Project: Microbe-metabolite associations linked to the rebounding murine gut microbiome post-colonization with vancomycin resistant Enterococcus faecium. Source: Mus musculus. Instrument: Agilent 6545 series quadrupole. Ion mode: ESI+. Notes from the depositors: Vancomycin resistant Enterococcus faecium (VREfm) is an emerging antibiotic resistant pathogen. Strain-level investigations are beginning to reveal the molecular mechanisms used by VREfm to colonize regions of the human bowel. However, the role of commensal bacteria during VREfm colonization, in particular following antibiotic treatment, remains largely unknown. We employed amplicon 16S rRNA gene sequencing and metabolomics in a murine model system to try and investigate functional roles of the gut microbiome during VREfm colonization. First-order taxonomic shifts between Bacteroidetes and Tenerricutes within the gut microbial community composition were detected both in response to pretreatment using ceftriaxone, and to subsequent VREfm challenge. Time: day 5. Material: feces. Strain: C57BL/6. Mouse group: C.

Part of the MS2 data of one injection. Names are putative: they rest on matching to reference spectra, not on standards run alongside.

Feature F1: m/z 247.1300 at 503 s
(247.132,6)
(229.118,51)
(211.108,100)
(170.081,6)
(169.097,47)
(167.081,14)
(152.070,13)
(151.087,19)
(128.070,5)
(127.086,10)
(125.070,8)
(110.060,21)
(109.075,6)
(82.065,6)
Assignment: C10H19N2O5+; most likely C10H18N2O5 as [M+H]+. No structure assigned.
Candidates for C10H18N2O5 [M+H]+, with the chance of each: 45% 2,4-diacetamido-2,4,6-trideoxy-altrose, CC(=O)NC1C(C)OC(O)C(NC(C)=O)C1O | 15% CC(=O)NC1C(O)OC(C)C(O)C1NC(C)=O | 8% CC(=O)NC(C(O)O)C1OC(C)C1NC(C)=O | 3% CC(=O)NC1(NC(C)=O)C(O)CC(O)OC1C | 29% none of these
Annotated peaks: 229.118 C10H17N2O4+ (H2O lost) | 211.108 C10H15N2O3+ (2 H2O lost) | 170.081 C8H12NO3+ (C2H7NO2 lost) | 169.097 C8H13N2O2+ (C2H6O3 lost) | 167.081 C8H11N2O2+ (C2H8O3 lost) | 152.070 C8H10NO2+ (C2H9NO3 lost) | 151.087 C8H11N2O+ (C2H8O4 lost) | 128.070 C6H10NO2+ | 127.086 C6H11N2O+ | 110.060 C6H8NO+ | 109.075 C6H9N2+ | 82.065 C5H8N+

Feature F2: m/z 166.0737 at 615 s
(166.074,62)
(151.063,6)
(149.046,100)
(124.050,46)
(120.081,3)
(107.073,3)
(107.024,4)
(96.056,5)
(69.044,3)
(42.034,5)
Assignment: 7-MeG, C6H7N5O, [M+H]+, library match (level 2). SMILES Cn1cnc2[nH]c(=N)nc(O)c21.
Annotated peaks: 166.074 C6H8N5O+ precursor | 149.046 C6H5N4O+ (NH3 lost) | 124.050 C5H6N3O+ (CH2N2 lost) | 107.024 C5H3N2O+ (CH5N3 lost) | 96.056 C4H6N3+ (C2H2N2O lost) | 69.044 C3H5N2+ (C3H3N3O lost) | 42.034 C2H4N+

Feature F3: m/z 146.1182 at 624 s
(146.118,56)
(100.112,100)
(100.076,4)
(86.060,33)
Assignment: Ion formula C7H16NO2+; adduct and structure open.
Annotated peaks: 146.118 C7H16NO2+ precursor | 100.112 C6H14N+ (CH2O2 lost) | 86.060 C4H8NO+ (C3H8O lost)

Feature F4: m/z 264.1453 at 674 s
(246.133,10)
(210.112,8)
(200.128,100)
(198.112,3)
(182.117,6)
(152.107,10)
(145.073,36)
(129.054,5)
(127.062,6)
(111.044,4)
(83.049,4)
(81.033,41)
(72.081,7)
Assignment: C11H22NO6+; most likely C11H21NO6 as [M+H]+. No structure assigned.
Annotated peaks: 246.133 C11H20NO5+ (H2O lost) | 210.112 C11H16NO3+ (3 H2O lost) | 200.128 C10H18NO3+ (CH2O2 + H2O lost) | 182.117 C10H16NO2+ (CH6O4 lost) | 152.107 C9H14NO+ | 129.054 C6H9O3+ | 83.049 C5H7O+ | 81.033 C5H5O+ | 72.081 C4H10N+

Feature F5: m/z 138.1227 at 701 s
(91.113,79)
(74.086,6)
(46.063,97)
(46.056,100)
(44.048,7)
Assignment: Not annotated.

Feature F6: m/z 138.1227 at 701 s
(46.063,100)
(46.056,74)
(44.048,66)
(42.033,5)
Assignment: No annotation.

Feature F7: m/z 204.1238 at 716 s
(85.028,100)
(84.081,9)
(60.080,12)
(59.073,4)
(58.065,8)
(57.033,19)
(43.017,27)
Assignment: Neutral formula C9H17NO4 ([M+H]+); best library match Acetylcarnitine, SMILES CC(=O)OC(CC(=O)[O-])C[N+](C)(C)C.
Annotated peaks: 85.028 C4H5O2+ acylcarnitine marker | 84.081 C5H10N+ | 60.080 C3H10N+ protonated trimethylamine | 58.065 C3H8N+ dimethyliminium | 57.033 C3H5O+ | 43.017 C2H3O+

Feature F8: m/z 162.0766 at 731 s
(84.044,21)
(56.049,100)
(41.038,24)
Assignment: C6H12NO4+; most likely C6H11NO4 as [M+H]+. No structure assigned.
Candidates for C6H11NO4 [M+H]+, with the chance of each: 26% Glutamic acid gamma methyl ester, COC(=O)CCC(N)C(=O)O | 14% methyl glutamate, COC(=O)C(N)CCC(=O)O | 60% none of these
Annotated peaks: 84.044 C4H6NO+ (C2H6O3 lost) | 56.049 C3H6N+ | 41.038 C3H5+

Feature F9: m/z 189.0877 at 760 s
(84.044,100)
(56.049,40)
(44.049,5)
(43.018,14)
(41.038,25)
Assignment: [M+H]+ of Aceglutamide (C7H12N2O4); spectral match. C(CCC(=N)O)(N=C(C)O)C(=O)O.
Annotated peaks: 84.044 C4H6NO+ | 56.049 C3H6N+ | 43.018 C2H3O+ | 41.038 C3H5+

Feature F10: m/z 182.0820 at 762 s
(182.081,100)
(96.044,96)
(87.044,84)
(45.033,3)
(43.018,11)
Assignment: C9H12NO3+; most likely C9H12NO3 as [M]+. No structure assigned.
Candidates for C9H12NO3 [M]+, with the chance of each: 20% O=C(O)CCC[n+]1cccc(O)c1 (in silico) | 80% none of these
Annotated peaks: 182.081 C9H12NO3+ precursor | 96.044 C5H6NO+ (C4H6O2 lost) | 87.044 C4H7O2+ (C5H5NO lost) | 43.018 C2H3O+

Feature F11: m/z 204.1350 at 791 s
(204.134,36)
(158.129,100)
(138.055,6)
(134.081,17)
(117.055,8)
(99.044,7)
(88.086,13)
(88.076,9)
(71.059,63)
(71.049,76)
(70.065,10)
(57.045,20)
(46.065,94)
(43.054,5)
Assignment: C8H18N3O3+; most likely C8H17N3O3 as [M+H]+. No structure assigned.
Annotated peaks: 204.134 C8H18N3O3+ precursor | 158.129 C7H16N3O+ (CH2O2 lost) | 134.081 C5H12NO3+ (C3H6N2 lost) | 117.055 C5H9O3+ (C3H9N3 lost) | 99.044 C5H7O2+ | 88.086 C3H10N3+ | 88.076 C4H10NO+ | 71.059 C3H7N2+ | 71.049 C4H7O+ | 70.065 C4H8N+ | 57.045 C2H5N2+ | 46.065 C2H8N+ | 43.054 C3H7+

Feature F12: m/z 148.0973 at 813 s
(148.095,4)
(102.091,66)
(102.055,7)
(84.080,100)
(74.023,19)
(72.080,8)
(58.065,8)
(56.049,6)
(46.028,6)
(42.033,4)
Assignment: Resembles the [M+H]+ spectrum of threonine (CC(O)C(N)C(=O)O, m/z 120.0655); the precursor differs by +C2H4. Formula C6H13NO3, [M+H]+. The scaffold is a hypothesis.
Annotated peaks: 148.095 C6H14NO3+ precursor | 102.091 C5H12NO+ (CH2O2 lost) | 102.055 C4H8NO2+ (C2H6O lost) | 84.080 C5H10N+ (CH2O2 + H2O lost) | 72.080 C4H10N+ (C2H4O3 lost) | 56.049 C3H6N+ (C3H8O3 lost) | 46.028 CH4NO+

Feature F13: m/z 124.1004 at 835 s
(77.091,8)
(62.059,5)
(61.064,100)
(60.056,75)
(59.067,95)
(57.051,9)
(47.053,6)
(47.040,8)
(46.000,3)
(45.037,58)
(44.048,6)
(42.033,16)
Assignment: Unknown.

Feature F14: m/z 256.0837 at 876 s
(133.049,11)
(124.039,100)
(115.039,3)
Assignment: Ion formula C11H14NO6+; adduct and structure open.
Candidates for C11H13NO6 [M]+, with the chance of each: 50% ribosylnicotinic acid, O=C([O-])c1ccc[n+](C2OC(CO)C(O)C2O)c1 | 50% none of these
Annotated peaks: 133.049 C5H9O4+ | 124.039 C6H6NO2+

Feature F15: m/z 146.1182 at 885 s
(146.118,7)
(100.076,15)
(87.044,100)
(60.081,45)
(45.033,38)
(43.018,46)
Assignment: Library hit: Deoxycarnitine; C7H16NO2; [M]+; C[N+](C)(C)CCCC(=O)O.
Annotated peaks: 146.118 C7H16NO2+ precursor | 87.044 C4H7O2+ (*CCCC(=O)O) | 60.081 C3H10N+ protonated trimethylamine | 45.033 C2H5O+ | 43.018 C2H3O+

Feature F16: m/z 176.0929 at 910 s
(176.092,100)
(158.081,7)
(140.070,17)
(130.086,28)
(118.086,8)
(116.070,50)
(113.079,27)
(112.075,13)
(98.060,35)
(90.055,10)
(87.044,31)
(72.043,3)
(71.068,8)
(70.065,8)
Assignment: C7H14NO4+; most likely C7H13NO4 as [M+H]+. No structure assigned. Likely class: Carboxylic acids and derivatives.
Candidates for C7H13NO4 [M+H]+, with the chance of each: 48% Spermidic acid, O=C(O)CCCNCCC(=O)O | 52% none of these
Annotated peaks: 176.092 C7H14NO4+ precursor | 158.081 C7H12NO3+ (H2O lost) | 140.070 C7H10NO2+ (2 H2O lost) | 130.086 C6H12NO2+ (CH2O2 lost) | 118.086 C5H12NO2+ (C2H2O2 lost) | 116.070 C5H10NO2+ (C2H4O2 lost) | 112.075 C6H10NO+ (CH2O2 + H2O lost) | 98.060 C5H8NO+ (C2H6O3 lost) | 90.055 C3H8NO2+ (C4H6O2 lost) | 87.044 C4H7O2+ (C3H7NO2 lost) | 70.065 C4H8N+

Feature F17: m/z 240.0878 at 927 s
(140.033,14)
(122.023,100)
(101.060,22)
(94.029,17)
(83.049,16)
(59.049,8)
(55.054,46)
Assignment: C11H14NO5+; most likely C11H13NO5 as [M+H]+. No structure assigned.
Annotated peaks: 140.033 C6H6NO3+ | 122.023 C6H4NO2+ | 101.060 C5H9O2+ | 94.029 C5H4NO+ | 83.049 C5H7O+ | 59.049 C3H7O+ | 55.054 C4H7+

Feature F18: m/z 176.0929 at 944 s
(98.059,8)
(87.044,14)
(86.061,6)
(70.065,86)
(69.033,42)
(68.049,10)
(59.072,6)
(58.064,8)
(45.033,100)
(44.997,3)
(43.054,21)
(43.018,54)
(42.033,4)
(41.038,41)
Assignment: C7H14NO4+; most likely C7H13NO4 as [M+H]+. No structure assigned.
Candidates for C7H13NO4 [M+H]+, with the chance of each: 22% Spermidic acid, O=C(O)CCCNCCC(=O)O | 3% 4-[(2-methoxyacetyl)amino]butanoic acid, COCC(=O)NCCCC(=O)O | 75% none of these
Annotated peaks: 98.059 C5H8NO+ (C2H6O3 lost) | 87.044 C4H7O2+ (C3H7NO2 lost) | 86.061 C4H8NO+ (C3H6O3 lost) | 70.065 C4H8N+ | 69.033 C4H5O+ | 68.049 C4H6N+ | 58.064 C3H8N+ | 45.033 C2H5O+ | 43.054 C3H7+ | 43.018 C2H3O+ | 41.038 C3H5+

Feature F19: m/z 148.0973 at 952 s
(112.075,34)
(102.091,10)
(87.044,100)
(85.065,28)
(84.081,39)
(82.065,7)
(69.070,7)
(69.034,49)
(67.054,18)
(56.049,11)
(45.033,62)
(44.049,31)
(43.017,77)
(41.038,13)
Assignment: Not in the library, but it fragments like gamma-Aminobutyric acid (NCCCC(=O)O) offset by +44.0262 = +C2H4O. That gives C6H13NO3 ([M+H]+). The link is tentative.
Annotated peaks: 112.075 C6H10NO+ (2 H2O lost) | 102.091 C5H12NO+ (CH2O2 lost) | 87.044 C4H7O2+ (C2H7NO lost) | 85.065 C5H9O+ (CH5NO2 lost) | 69.034 C4H5O+ (C2H9NO2 lost) | 45.033 C2H5O+ | 43.017 C2H3O+ | 41.038 C3H5+

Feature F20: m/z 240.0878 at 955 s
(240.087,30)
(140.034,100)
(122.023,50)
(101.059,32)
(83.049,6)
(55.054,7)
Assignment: C11H14NO5+; most likely C11H13NO5 as [M+H]+. No structure assigned.
Annotated peaks: 240.087 C11H14NO5+ precursor | 140.034 C6H6NO3+ | 122.023 C6H4NO2+ | 101.059 C5H9O2+ | 83.049 C5H7O+ | 55.054 C4H7+
